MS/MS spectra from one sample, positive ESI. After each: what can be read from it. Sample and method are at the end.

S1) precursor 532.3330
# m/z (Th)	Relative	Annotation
59.050	9	C3H7O+
73.029	4
87.044	100	C4H7O2+
89.060	63	C4H9O2+
102.091	15
103.075	7	C5H11O2+
113.060	6	C6H9O2+
131.070	21	C6H11O3+
133.086	35	C6H13O3+
175.097	14	C8H15O4+
177.112	9	C8H17O4+
219.123	4	C10H19O5+
532.332	9	C23H50NO12+ precursor
Assignment: Likely formula C23H46O12 ([M+NH4]+, ion C23H50NO12+). Estimated probability 0.96. Elutes at 2.4 min.
Candidates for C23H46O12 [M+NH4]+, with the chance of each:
0.13 CCOC(=O)CCOCCOCCOCCOCCOCCOCCOCCOCCOCCO
0.09 OCCOCCOCCOCCOCCOCCOCCOCCOCCOCCOCC1CO1
0.04 COCCOCCOCCOCCOCCOCCOCCOCCOCCOCCC(=O)OC
0.74 other

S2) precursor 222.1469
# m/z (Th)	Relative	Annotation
58.066	6	C3H8N+
59.050	7	C3H7O+
69.034	4	C4H5O+
72.045	3	C3H6NO+
73.029	18	C3H5O2+
89.060	7
93.070	5	C7H9+
107.049	4	C7H7O+
121.102	5	C9H13+
129.055	17
133.101	4	C10H13+ loss of CH8NNaO2
137.913	4
139.963	5
140.921	3
148.047	4
161.096	6
163.076	9
163.112	9	C11H15O+ loss of H6NNaO
176.981	6
178.123	9
199.997	4
204.127	4
222.146	100	C11H21NNaO2+ precursor
Assignment: The ion is C11H21NNaO2+. Another ion of the same compound would help confirm this. Estimated probability 0.91. Elutes at 2.7 min.

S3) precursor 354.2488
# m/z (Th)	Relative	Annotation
59.050	78	C3H7O+
70.061	3
73.029	8	C3H5O2+
87.044	14	C4H7O2+
89.060	22	C4H9O2+
103.039	87	C4H7O3+
103.075	100	C5H11O2+
133.086	19	C6H13O3+
141.885	3
147.102	34	C7H15O3+
160.866	3
165.111	3
177.113	3
266.908	4
308.900	6
312.055	4
354.249	62	C16H36NO7+ precursor
Assignment: Likely formula C16H32O7 ([M+NH4]+, ion C16H36NO7+). Estimated probability 0.94. Elutes at 2.0 min.

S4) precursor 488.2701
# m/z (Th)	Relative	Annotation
59.050	5	C3H7O+
87.044	9	C4H7O2+
89.060	9	C4H9O2+
103.039	100	C4H7O3+
103.075	9	C5H11O2+
131.070	4	C6H11O3+
133.086	9	C6H13O3+
147.065	15	C6H11O4+
147.102	4	C7H15O3+
163.096	3
191.092	9	C8H15O5+
207.123	5	C9H19O5+
235.118	11	C10H19O6+
397.208	7	C17H33O10+ loss of C3H9NO2
443.213	6	C18H35O12+ loss of C2H7N
488.270	11	C20H42NO12+ precursor
Assignment: Likely formula C20H38O12 ([M+NH4]+, ion C20H42NO12+). Likely class: Carboxylic acids and derivatives. Estimated probability 0.90. Elutes at 1.9 min.
Candidates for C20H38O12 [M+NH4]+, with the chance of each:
0.15 CCOC(=O)COCCOCCOCCOCCOCCOCCOCCOCC(=O)O (in silico)
0.13 COC(=O)CCOCCOCCOCCOCCOCCOCCOCCOCC(=O)O
0.04 COC(=O)COCCOCCOCCOCCOCCOCCOCCOCC(=O)OC
0.03 CC(=O)OCCOCCOCCOCCOCCOCCOCCOCCOCC(=O)O
0.65 other

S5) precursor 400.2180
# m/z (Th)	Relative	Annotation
59.050	5	C3H7O+
87.044	10	C4H7O2+
89.060	7	C4H9O2+
103.039	100	C4H7O3+
103.075	11	C5H11O2+
121.086	4	C5H13O3+
131.071	5	C6H11O3+
133.086	7	C6H13O3+
147.065	24	C6H11O4+
147.101	3
163.097	6	C7H15O4+
191.092	13	C8H15O5+
207.123	5	C9H19O5+
235.118	12	C10H19O6+
279.144	28	C12H23O7+
309.154	18	C13H25O8+ loss of C3H9NO2
355.161	13	C14H27O10+ loss of C2H7N
400.219	17	C16H34NO10+ precursor
Assignment: Likely formula C16H30O10 ([M+NH4]+, ion C16H34NO10+). Likely class: Carboxylic acids and derivatives. Estimated probability 0.92. Elutes at 1.7 min.
Candidates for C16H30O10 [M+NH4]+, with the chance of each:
0.14 COC(=O)CCOCCOCCOCCOCCOCCOCC(=O)O
0.11 CCOC(=O)COCCOCCOCCOCCOCCOCC(=O)O (in silico)
0.75 other

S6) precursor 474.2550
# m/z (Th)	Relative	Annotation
59.050	16	C3H7O+
87.044	95	C4H7O2+
89.060	32	C4H9O2+
99.044	5	C5H7O2+
103.039	100	C4H7O3+
103.075	25	C5H11O2+
131.070	12	C6H11O3+
133.086	25	C6H13O3+
147.065	10	C6H11O4+
147.102	8	C7H15O3+
175.097	4	C8H15O4+
177.112	6	C8H17O4+
191.092	4	C8H15O5+
219.123	4	C10H19O5+
235.118	9	C10H19O6+
Assignment: Likely formula C19H36O12 ([M+NH4]+, ion C19H40NO12+). Estimated probability 0.91. Elutes at 2.2 min.
Candidates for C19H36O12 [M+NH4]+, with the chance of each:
0.46 COC(=O)COCCOCCOCCOCCOCCOCCOCCOCC(=O)O
0.54 other

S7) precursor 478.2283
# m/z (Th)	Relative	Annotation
50.895	4
69.034	31	C4H5O+
85.029	28	C4H5O2+
87.044	41	C4H7O2+
89.060	5	C4H9O2+
97.029	45	C5H5O2+
102.092	25
107.049	61	C7H7O+
115.039	100	C5H7O3+
123.117	7	C9H15+
125.885	6
127.040	8	C6H7O3+
133.050	68	C5H9O4+
141.102	6
145.050	10	C6H9O4+
149.060	42	C9H9O2+
149.096	14	C10H13O+
150.077	8	C5H12NO4+
164.808	6
173.060	6	C11H9O2+
173.097	12	C12H13O+
191.107	9	C12H15O2+
408.921	7
421.758	7
441.333	12
Assignment: The ion is C21H36NO11+. Likely class: Fatty Acyls. Estimated probability 1.00. Elutes at 1.9 min.

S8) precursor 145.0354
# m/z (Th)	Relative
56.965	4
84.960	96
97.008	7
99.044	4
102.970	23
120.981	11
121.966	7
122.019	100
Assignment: Unassigned. Elutes at 1.6 min.

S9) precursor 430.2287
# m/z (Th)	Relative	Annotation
59.050	17	C3H7O+
87.044	33	C4H7O2+
89.060	19	C4H9O2+
99.044	6	C5H7O2+
103.039	100	C4H7O3+
103.075	26	C5H11O2+
117.055	4	C5H9O3+
131.070	9	C6H11O3+
133.086	13	C6H13O3+
147.065	14	C6H11O4+
147.102	6	C7H15O3+
163.097	4	C7H15O4+
175.096	4
177.113	3
191.092	6	C8H15O5+
207.123	3
235.118	6	C10H19O6+
323.170	4
353.182	4
383.192	5	C16H31O10+ loss of CH5NO
Assignment: Likely formula C17H32O11 ([M+NH4]+, ion C17H36NO11+). Estimated probability 0.93. Elutes at 2.1 min.

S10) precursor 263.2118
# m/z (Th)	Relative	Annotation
57.034	11	C3H5O+
58.066	7	C3H8N+
88.862	5
94.066	4	C6H8N+
100.112	39	C6H14N+
101.102	4
111.044	7
112.048	4
142.159	100	C9H20N+
157.122	4
161.097	5	C11H13O+
187.076	4
189.129	4
222.903	6
240.911	5
241.045	4
243.799	4
245.119	5
256.029	4
263.213	55	C16H27N2O+ precursor
Assignment: The ion is C16H27N2O+. Estimated probability 0.92. Elutes at 2.7 min.

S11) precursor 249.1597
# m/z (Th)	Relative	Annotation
94.065	48	C6H8N+
111.044	100	C6H7O2+
186.092	15	C12H12NO+ loss of C2H9NO
204.102	38	C12H14NO2+ loss of C2H7N
Assignment: Ion formula probably C14H21N2O2+. Estimated probability 0.68. Elutes at 2.3 min.

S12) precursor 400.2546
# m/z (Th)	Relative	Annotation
59.050	9	C3H7O+
87.044	100	C4H7O2+
89.060	69	C4H9O2+
103.075	8	C5H11O2+
131.070	32	C6H11O3+
133.086	45	C6H13O3+
175.097	27	C8H15O4+
177.112	12	C8H17O4+
219.123	5	C10H19O5+
383.229	4
400.255	24	C17H38NO9+ precursor
Assignment: Likely formula C17H34O9 ([M+NH4]+, ion C17H38NO9+). Estimated probability 0.99. Elutes at 2.1 min.
Candidates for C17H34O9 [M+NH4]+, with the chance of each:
0.30 COCCOCCOCCOCCOCCOCCOCCC(=O)OC
0.70 other

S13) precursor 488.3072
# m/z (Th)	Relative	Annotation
59.050	7	C3H7O+
87.044	100	C4H7O2+
89.060	66	C4H9O2+
103.075	7	C5H11O2+
113.060	4	C6H9O2+
131.070	20	C6H11O3+
133.086	34	C6H13O3+
175.097	15	C8H15O4+
177.112	9	C8H17O4+
219.123	5	C10H19O5+
488.307	12	C21H46NO11+ precursor
Assignment: Likely formula C21H42O11 ([M+NH4]+, ion C21H46NO11+). Estimated probability 0.97. Elutes at 2.3 min.
Candidates, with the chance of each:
0.12 OCCOCCOCCOCCOCCOCCOCCOCCOCCOCC1CO1 as [M+NH4]+
0.09 COCCOCCOCCOCCOCCOCCOCCOCCOCCC(=O)OC as [M+NH4]+
0.05 NCOCCOCCOCCOCCOCCOCCOCCOCCOCCOCCO as [M+H]+
0.74 other

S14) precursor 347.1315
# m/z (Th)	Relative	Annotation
86.096	4
107.049	11	C7H7O+
137.060	7	C8H9O2+
149.096	4
187.145	20
265.143	4
275.110	100	C10H20NaO7+ loss of C3H4O2
283.153	3
347.131	88	C13H24NaO9+ precursor
Assignment: Likely formula C13H24O9 ([M+Na]+, ion C13H24NaO9+). Estimated probability 0.91. Elutes at 1.9 min.
Candidates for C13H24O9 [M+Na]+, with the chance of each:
0.06 CC(OCCOCCOCCOCCOCC(=O)O)C(=O)O (in silico)
0.04 COC(=O)COCCOCCOCCOCCOCC(=O)O
0.90 other

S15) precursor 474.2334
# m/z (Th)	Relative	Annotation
81.070	12	C6H9+
84.081	9	C5H10N+
87.044	29	C4H7O2+
89.060	8	C4H9O2+
99.044	10	C5H7O2+
102.091	10	C5H12NO+
115.039	7	C5H7O3+
123.117	35	C9H15+
131.070	7	C6H11O3+
159.065	7	C7H11O4+
175.097	5	C8H15O4+
203.055	21	C8H11O6+
216.123	35	C10H18NO4+
220.082	6	C8H14NO6+
260.113	100	C11H18NO6+
261.117	6
286.129	6	C13H20NO6+
474.234	42	C22H36NO10+ precursor
Assignment: Ion formula probably C22H36NO10+. Estimated probability 0.70. Elutes at 2.0 min.

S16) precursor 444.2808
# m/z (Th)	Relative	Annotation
59.050	8	C3H7O+
87.044	100	C4H7O2+
89.060	65	C4H9O2+
103.075	8	C5H11O2+
113.060	4
131.070	25	C6H11O3+
133.086	36	C6H13O3+
175.097	18	C8H15O4+
177.112	9	C8H17O4+
219.123	5	C10H19O5+
444.280	17	C19H42NO10+ precursor
Assignment: Likely formula C19H38O10 ([M+NH4]+, ion C19H42NO10+). Estimated probability 0.92. Elutes at 2.2 min.
Candidates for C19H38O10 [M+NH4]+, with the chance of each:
0.14 COCCOCCOCCOCCOCCOCCOCCOCCC(=O)OC
0.05 OCCOCCOCCOCCOCCOCCOCCOCCOCC1CO1
0.81 other

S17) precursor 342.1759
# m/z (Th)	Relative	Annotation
59.050	13	C3H7O+
73.029	20	C3H5O2+
86.097	3
87.044	40	C4H7O2+
89.060	23	C4H9O2+
99.044	6	C5H7O2+
103.039	100	C4H7O3+
103.075	22	C5H11O2+
117.055	6	C5H9O3+
119.070	3
131.070	10	C6H11O3+
133.086	14	C6H13O3+
147.065	7	C6H11O4+
163.096	7	C7H15O4+
175.097	9	C8H15O4+
177.112	9	C8H17O4+
191.091	4	C8H15O5+
207.123	3
231.123	4
235.118	5	C10H19O6+
265.128	10	C11H21O7+ loss of C2H7NO2
295.139	10	C12H23O8+ loss of CH5NO
297.154	9	C12H25O8+ loss of CH3NO
Assignment: Likely formula C13H24O9 ([M+NH4]+, ion C13H28NO9+). Likely class: Carboxylic acids and derivatives. Estimated probability 0.97. Elutes at 1.8 min.
Candidates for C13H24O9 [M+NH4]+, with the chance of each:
0.16 COC(=O)COCCOCCOCCOCCOCC(=O)O
0.84 other

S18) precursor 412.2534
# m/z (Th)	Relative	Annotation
59.050	67	C3H7O+
103.076	13	C5H11O2+
117.091	4	C6H13O2+
131.070	100	C6H11O3+
189.114	3
Assignment: Likely formula C18H34O9 ([M+NH4]+, ion C18H38NO9+). Estimated probability 0.94. Elutes at 2.8 min.

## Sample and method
Source given for the study: environmental samples
Mass spectrometer: Q Exactive
Preparation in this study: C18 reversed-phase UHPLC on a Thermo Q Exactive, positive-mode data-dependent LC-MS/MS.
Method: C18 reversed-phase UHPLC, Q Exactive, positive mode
Study: EMP 500 Metabolomics
